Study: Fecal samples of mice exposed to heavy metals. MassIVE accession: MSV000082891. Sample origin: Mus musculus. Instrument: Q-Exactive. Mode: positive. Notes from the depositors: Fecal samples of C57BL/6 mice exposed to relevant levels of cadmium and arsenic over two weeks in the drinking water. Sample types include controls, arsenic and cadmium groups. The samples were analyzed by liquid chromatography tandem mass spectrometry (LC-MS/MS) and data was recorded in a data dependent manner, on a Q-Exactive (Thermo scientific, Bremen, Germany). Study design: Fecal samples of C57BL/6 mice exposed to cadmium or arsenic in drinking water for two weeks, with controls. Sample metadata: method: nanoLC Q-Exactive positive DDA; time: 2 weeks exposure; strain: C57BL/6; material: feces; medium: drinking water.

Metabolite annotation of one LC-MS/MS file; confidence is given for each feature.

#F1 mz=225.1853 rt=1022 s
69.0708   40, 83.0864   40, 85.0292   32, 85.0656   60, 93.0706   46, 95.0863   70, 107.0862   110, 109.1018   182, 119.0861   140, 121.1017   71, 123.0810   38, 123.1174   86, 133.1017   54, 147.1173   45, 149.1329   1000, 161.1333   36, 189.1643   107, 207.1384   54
Ion C14H25O2+, likely [M+H]+ of C14H24O2; structure open.
Annotated peaks: 69.0708: C5H9+ | 83.0864: C6H11+ | 85.0656: C5H9O+ | 93.0706: C7H9+ | 95.0863: C7H11+ | 107.0862: C8H11+ | 109.1018: C8H13+ | 119.0861: C9H11+ | 121.1017: C9H13+ | 123.1174: C9H15+ | 147.1173: C11H15+ (C3H10O2 lost) | 149.1329: C11H17+ (C3H8O2 lost) | 189.1643: C14H21+ (2 H2O lost)

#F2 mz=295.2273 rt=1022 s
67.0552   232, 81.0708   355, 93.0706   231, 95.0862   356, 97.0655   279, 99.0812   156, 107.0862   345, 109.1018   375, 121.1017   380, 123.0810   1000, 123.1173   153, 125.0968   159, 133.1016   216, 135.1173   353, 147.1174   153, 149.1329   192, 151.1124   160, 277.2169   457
Composition C18H31O3+; not identified further.
Annotated peaks: 67.0552: C5H7+ | 81.0708: C6H9+ | 93.0706: C7H9+ | 95.0862: C7H11+ | 97.0655: C6H9O+ | 99.0812: C6H11O+ | 107.0862: C8H11+ | 109.1018: C8H13+ | 121.1017: C9H13+ | 123.0810: C8H11O+ | 123.1173: C9H15+ | 125.0968: C8H13O+ | 133.1016: C10H13+ | 135.1173: C10H15+ | 147.1174: C11H15+ | 149.1329: C11H17+ | 151.1124: C10H15O+ | 277.2169: C18H29O2+ (H2O lost)

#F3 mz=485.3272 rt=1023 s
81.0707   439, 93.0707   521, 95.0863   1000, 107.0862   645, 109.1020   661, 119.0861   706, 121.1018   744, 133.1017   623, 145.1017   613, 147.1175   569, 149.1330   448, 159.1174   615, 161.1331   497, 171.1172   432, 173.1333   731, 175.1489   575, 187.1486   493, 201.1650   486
Composition C30H45O5+; not identified further.
Annotated peaks: 81.0707: C6H9+ | 93.0707: C7H9+ | 95.0863: C7H11+ | 107.0862: C8H11+ | 109.1020: C8H13+ | 119.0861: C9H11+ | 121.1018: C9H13+ | 133.1017: C10H13+ | 145.1017: C11H13+ | 147.1175: C11H15+ | 149.1330: C11H17+ | 159.1174: C12H15+ | 161.1331: C12H17+ | 171.1172: C13H15+ | 173.1333: C13H17+ | 175.1489: C13H19+ | 187.1486: C14H19+ | 201.1650: C15H21+

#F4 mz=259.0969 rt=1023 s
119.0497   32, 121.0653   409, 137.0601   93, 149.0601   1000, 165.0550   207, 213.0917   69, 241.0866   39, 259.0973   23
Composition C15H15O4+; not identified further. Likely class: Stilbenes.
Annotated peaks: 121.0653: C8H9O+ | 137.0601: C8H9O2+ | 149.0601: C9H9O2+ | 165.0550: C9H9O3+ (C6H6O lost) | 213.0917: C14H13O2+ (CH2O2 lost) | 259.0973: precursor

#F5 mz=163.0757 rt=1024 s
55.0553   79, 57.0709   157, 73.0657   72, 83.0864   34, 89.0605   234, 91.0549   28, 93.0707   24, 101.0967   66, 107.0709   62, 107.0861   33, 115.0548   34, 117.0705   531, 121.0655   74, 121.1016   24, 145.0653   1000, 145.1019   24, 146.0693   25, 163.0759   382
Composition C10H11O2+; not identified further.
Annotated peaks: 55.0553: C4H7+ | 117.0705: C9H9+ (CH2O2 lost) | 121.0655: C8H9O+ (C2H2O lost) | 145.0653: C10H9O+ (H2O lost) | 163.0759: precursor

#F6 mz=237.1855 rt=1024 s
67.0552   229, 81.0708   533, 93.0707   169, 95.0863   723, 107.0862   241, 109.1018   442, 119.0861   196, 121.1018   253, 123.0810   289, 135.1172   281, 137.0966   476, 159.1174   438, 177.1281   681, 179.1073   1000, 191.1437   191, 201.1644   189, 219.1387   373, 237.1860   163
Composition C15H25O2+; not identified further.
Annotated peaks: 67.0552: C5H7+ | 81.0708: C6H9+ | 93.0707: C7H9+ | 95.0863: C7H11+ | 107.0862: C8H11+ | 109.1018: C8H13+ | 119.0861: C9H11+ | 121.1018: C9H13+ | 123.0810: C8H11O+ | 135.1172: C10H15+ | 137.0966: C9H13O+ | 159.1174: C12H15+ (C3H10O2 lost) | 177.1281: C12H17O+ (C3H8O lost) | 179.1073: C11H15O2+ (C4H10 lost) | 191.1437: C13H19O+ (C2H6O lost) | 201.1644: C15H21+ (2 H2O lost) | 237.1860: precursor

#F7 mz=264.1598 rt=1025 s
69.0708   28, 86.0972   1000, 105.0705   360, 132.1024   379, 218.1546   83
Ion C15H22NO3+, likely [M+H]+ of C15H21NO3; structure open. Likely class: Carboxylic acids and derivatives.
Annotated peaks: 86.0972: C5H12N+ | 105.0705: C8H9+ | 132.1024: C6H14NO2+ | 218.1546: C14H20NO+ (CH2O2 lost)

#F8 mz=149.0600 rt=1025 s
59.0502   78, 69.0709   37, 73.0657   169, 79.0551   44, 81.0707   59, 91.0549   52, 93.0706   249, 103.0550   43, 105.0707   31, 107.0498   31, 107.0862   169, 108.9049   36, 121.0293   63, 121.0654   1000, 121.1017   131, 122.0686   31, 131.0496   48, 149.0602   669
Composition C9H9O2+; not identified further.
Annotated peaks: 79.0551: C6H7+ (C3H2O2 lost) | 91.0549: C7H7+ (C2H2O2 lost) | 93.0706: C7H9+ (C2O2 lost) | 103.0550: C8H7+ (CH2O2 lost) | 121.0293: C7H5O2+ (C2H4 lost) | 121.0654: C8H9O+ (CO lost) | 131.0496: C9H7O+ (H2O lost) | 149.0602: precursor

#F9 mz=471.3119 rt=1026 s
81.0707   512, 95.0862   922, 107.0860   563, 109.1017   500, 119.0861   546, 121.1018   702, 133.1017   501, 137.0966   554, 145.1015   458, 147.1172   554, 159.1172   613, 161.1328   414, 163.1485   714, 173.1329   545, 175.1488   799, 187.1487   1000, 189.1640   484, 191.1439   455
Ion C29H43O5+, likely [M+H]+ of C29H42O5; structure open.
Annotated peaks: 81.0707: C6H9+ | 95.0862: C7H11+ | 107.0860: C8H11+ | 109.1017: C8H13+ | 119.0861: C9H11+ | 121.1018: C9H13+ | 133.1017: C10H13+ | 137.0966: C9H13O+ | 145.1015: C11H13+ | 147.1172: C11H15+ | 159.1172: C12H15+ | 161.1328: C12H17+ | 163.1485: C12H19+ | 173.1329: C13H17+ | 175.1488: C13H19+ | 187.1487: C14H19+ | 189.1640: C14H21+ | 191.1439: C13H19O+

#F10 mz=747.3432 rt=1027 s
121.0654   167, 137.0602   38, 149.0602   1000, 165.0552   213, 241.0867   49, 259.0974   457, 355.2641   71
No annotation.

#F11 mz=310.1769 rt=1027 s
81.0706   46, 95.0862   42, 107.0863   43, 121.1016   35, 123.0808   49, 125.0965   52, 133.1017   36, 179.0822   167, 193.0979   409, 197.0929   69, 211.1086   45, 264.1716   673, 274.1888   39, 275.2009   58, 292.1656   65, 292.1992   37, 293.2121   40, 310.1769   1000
Ion C15H24N3O4+, likely [M+H]+ of C15H23N3O4; structure open. Likely class: Carboxylic acids and derivatives.
Annotated peaks: 81.0706: C6H9+ | 95.0862: C7H11+ | 107.0863: C8H11+ | 121.1016: C9H13+ | 123.0808: C8H11O+ | 125.0965: C8H13O+ | 133.1017: C10H13+ | 179.0822: C9H11N2O2+ | 193.0979: C10H13N2O2+ | 197.0929: C9H13N2O3+ | 211.1086: C10H15N2O3+ (C5H9NO lost) | 264.1716: C14H22N3O2+ (CH2O2 lost) | 310.1769: precursor

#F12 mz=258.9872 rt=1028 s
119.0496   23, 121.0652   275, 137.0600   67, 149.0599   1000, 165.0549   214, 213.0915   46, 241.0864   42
Unassigned.

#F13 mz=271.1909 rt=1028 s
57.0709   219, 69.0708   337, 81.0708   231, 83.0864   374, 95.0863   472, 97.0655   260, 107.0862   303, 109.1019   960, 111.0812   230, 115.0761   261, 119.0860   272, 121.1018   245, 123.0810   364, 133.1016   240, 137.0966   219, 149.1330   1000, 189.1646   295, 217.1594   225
Ion C15H27O4+, likely [M+H]+ of C15H26O4; structure open.
Annotated peaks: 57.0709: C4H9+ | 69.0708: C5H9+ | 81.0708: C6H9+ | 83.0864: C6H11+ | 95.0863: C7H11+ | 97.0655: C6H9O+ | 107.0862: C8H11+ | 109.1019: C8H13+ | 111.0812: C7H11O+ | 115.0761: C6H11O2+ | 119.0860: C9H11+ | 121.1018: C9H13+ | 123.0810: C8H11O+ | 133.1016: C10H13+ | 137.0966: C9H13O+ | 149.1330: C11H17+ | 189.1646: C14H21+ (CH6O4 lost) | 217.1594: C15H21O+ (3 H2O lost)

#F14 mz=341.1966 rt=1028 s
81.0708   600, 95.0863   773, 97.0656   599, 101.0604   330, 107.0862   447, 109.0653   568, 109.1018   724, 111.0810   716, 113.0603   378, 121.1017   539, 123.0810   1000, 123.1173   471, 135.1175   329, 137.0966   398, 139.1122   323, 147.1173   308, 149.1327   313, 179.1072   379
Composition C18H29O6+; not identified further.
Annotated peaks: 81.0708: C6H9+ | 95.0863: C7H11+ | 97.0656: C6H9O+ | 101.0604: C5H9O2+ | 107.0862: C8H11+ | 109.0653: C7H9O+ | 109.1018: C8H13+ | 111.0810: C7H11O+ | 113.0603: C6H9O2+ | 121.1017: C9H13+ | 123.0810: C8H11O+ | 123.1173: C9H15+ | 135.1175: C10H15+ | 137.0966: C9H13O+ | 139.1122: C9H15O+ | 147.1173: C11H15+ | 149.1327: C11H17+ | 179.1072: C11H15O2+

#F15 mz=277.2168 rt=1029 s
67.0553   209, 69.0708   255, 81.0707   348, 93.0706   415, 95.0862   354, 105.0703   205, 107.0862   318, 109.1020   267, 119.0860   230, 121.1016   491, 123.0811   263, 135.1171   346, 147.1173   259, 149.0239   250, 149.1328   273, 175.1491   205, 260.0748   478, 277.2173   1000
Composition C18H29O2+; not identified further.
Annotated peaks: 67.0553: C5H7+ | 69.0708: C5H9+ | 81.0707: C6H9+ | 93.0706: C7H9+ | 95.0862: C7H11+ | 105.0703: C8H9+ | 107.0862: C8H11+ | 109.1020: C8H13+ | 119.0860: C9H11+ | 121.1016: C9H13+ | 123.0811: C8H11O+ | 135.1171: C10H15+ | 147.1173: C11H15+ | 149.1328: C11H17+ | 175.1491: C13H19+ | 277.2173: precursor

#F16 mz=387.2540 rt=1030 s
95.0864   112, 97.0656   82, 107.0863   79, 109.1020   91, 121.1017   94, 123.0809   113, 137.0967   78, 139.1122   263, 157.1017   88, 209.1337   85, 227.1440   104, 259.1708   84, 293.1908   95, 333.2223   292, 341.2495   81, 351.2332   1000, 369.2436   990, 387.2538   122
Composition C24H35O4+; not identified further. Likely class: Steroids and steroid derivatives.
Annotated peaks: 95.0864: C7H11+ | 97.0656: C6H9O+ | 107.0863: C8H11+ | 109.1020: C8H13+ | 121.1017: C9H13+ | 123.0809: C8H11O+ | 137.0967: C9H13O+ | 139.1122: C9H15O+ | 157.1017: C12H13+ | 209.1337: C16H17+ | 227.1440: C16H19O+ | 259.1708: C17H23O2+ | 293.1908: C21H25O+ (C3H10O3 lost) | 333.2223: C24H29O+ (3 H2O lost) | 341.2495: C23H33O2+ (CH2O2 lost) | 351.2332: C24H31O2+ (2 H2O lost) | 369.2436: C24H33O3+ (H2O lost) | 387.2538: precursor

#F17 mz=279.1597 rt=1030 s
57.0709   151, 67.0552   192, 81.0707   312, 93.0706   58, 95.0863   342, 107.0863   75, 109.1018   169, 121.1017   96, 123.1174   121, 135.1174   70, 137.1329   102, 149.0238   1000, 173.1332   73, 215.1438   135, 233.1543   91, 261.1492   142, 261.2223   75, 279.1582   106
Composition C16H23O4+; not identified further. Likely class: Benzene and substituted derivatives.
Annotated peaks: 57.0709: C4H9+ | 67.0552: C5H7+ | 81.0707: C6H9+ | 93.0706: C7H9+ | 95.0863: C7H11+ | 107.0863: C8H11+ | 109.1018: C8H13+ | 121.1017: C9H13+ | 123.1174: C9H15+ | 135.1174: C10H15+ | 137.1329: C10H17+ | 149.0238: C8H5O3+ | 173.1332: C13H17+ | 215.1438: C15H19O+ (CH2O2 + H2O lost) | 233.1543: C15H21O2+ (CH2O2 lost) | 261.1492: C16H21O3+ (H2O lost) | 279.1582: precursor

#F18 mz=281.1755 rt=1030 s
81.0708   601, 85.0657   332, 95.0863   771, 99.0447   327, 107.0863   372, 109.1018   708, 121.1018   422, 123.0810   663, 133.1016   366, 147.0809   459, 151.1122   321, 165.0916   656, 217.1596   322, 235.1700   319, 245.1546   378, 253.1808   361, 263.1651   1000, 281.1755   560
Tentative composition C16H25O4+.
Annotated peaks: 81.0708: C6H9+ | 85.0657: C5H9O+ | 95.0863: C7H11+ | 99.0447: C5H7O2+ | 107.0863: C8H11+ | 109.1018: C8H13+ | 121.1018: C9H13+ | 123.0810: C8H11O+ | 133.1016: C10H13+ | 147.0809: C10H11O+ | 151.1122: C10H15O+ | 165.0916: C10H13O2+ | 217.1596: C15H21O+ (CH2O2 + H2O lost) | 235.1700: C15H23O2+ (CH2O2 lost) | 245.1546: C16H21O2+ (2 H2O lost) | 253.1808: C15H25O3+ (CO lost) | 263.1651: C16H23O3+ (H2O lost) | 281.1755: precursor

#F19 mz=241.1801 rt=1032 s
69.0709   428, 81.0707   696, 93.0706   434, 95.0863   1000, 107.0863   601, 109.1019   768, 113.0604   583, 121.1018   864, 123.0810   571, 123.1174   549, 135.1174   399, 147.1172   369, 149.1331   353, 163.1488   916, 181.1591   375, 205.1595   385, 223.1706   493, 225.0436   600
Ion C14H25O3+, likely [M+H]+ of C14H24O3; structure open.
Annotated peaks: 69.0709: C5H9+ | 81.0707: C6H9+ | 93.0706: C7H9+ | 95.0863: C7H11+ | 107.0863: C8H11+ | 109.1019: C8H13+ | 113.0604: C6H9O2+ | 121.1018: C9H13+ | 123.0810: C8H11O+ | 123.1174: C9H15+ | 135.1174: C10H15+ | 147.1172: C11H15+ (C3H10O3 lost) | 149.1331: C11H17+ (C3H8O3 lost) | 163.1488: C12H19+ (C2H6O3 lost) | 181.1591: C12H21O+ (C2H4O2 lost) | 205.1595: C14H21O+ (2 H2O lost) | 223.1706: C14H23O2+ (H2O lost)

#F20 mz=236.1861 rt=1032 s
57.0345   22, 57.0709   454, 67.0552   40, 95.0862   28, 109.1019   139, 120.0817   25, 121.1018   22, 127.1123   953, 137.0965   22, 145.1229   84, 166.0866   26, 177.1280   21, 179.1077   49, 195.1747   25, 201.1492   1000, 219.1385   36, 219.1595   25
Composition C11H26NO4+; not identified further.
Annotated peaks: 57.0709: C4H9+ | 109.1019: C8H13+ | 127.1123: C8H15O+ | 145.1229: C8H17O2+ (C3H9NO2 lost) | 201.1492: C11H21O3+ (H2O + NH3 lost)
